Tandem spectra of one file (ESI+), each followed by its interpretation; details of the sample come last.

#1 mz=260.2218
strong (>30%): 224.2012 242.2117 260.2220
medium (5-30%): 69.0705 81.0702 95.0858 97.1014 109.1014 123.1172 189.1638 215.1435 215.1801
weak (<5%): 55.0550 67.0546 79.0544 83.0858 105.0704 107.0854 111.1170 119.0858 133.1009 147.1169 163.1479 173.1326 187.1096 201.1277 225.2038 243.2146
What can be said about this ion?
Ion C14H30NO3+, likely [M+H]+ of C14H29NO3; structure open. RT = 213 s

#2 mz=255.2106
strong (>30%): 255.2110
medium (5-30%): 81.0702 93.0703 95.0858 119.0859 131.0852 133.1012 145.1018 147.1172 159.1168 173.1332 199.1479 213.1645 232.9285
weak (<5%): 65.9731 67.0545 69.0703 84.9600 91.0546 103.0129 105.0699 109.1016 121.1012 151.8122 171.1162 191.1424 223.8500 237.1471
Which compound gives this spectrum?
Assigned ions: 199.1479 C15H19+, 173.1332 C13H17+, 147.1172 C11H15+, 119.0859 C9H11+, 95.0858 C7H11+, 81.0702 C6H9+. Ion formula C19H27+; adduct and structure open. RT = 212 s.
Ranked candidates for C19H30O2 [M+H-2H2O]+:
- CC12C=CCC1C1C(O)CC3CC(O)CCC3(C)C1CC2: 0.07
- CC12C=CC3C(CCC4CC(O)CCC43C)C1CCC2O: 0.05
- Cetadiol, CC12CCC3C(CC=C4CC(O)CCC43C)C1CC(O)C2: 0.03
- none of these: 0.85

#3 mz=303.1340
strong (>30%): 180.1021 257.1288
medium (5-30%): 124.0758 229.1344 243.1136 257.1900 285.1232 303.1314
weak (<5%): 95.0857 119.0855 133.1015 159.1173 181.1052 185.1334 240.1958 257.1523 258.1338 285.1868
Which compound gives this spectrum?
Peaks explained: 285.1232 C16H17N2O3+, 257.1288 C15H17N2O2+, 180.1021 C10H14NO2+, 124.0758 C7H10NO+. Ion C16H19N2O4+, likely [M+H]+ of C16H18N2O4; structure open. RT = 214 s.
Ranked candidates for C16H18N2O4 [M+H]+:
- C=CC1=C(C)C(=CC2=C(C)C(CCC(=O)O)C(=O)N2)NC1=O: 0.17
- none of these: 0.83

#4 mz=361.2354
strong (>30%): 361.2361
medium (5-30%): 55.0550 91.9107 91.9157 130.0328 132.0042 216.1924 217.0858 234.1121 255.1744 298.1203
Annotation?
No annotation. RT = 211 s

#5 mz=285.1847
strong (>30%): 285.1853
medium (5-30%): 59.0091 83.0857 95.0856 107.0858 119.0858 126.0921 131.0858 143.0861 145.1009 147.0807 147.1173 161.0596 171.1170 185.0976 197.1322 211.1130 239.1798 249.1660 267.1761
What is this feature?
Fragment formulas: 239.1798 C18H23+, 197.1322 C15H17+. Ion formula C19H25O2+; adduct and structure open. RT = 214 s

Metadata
Organism or sample type: Rattus norvegicus
MS platform: Q Exactive
Preparation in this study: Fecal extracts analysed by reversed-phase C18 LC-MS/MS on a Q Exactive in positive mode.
Material: feces
Treatment: control diet
Setting: chronic disruption of rhythms
Dataset: ONR Primary - Rat - fecal
Keywords: ONR, Stool, metabolomics, sleep, GNPS
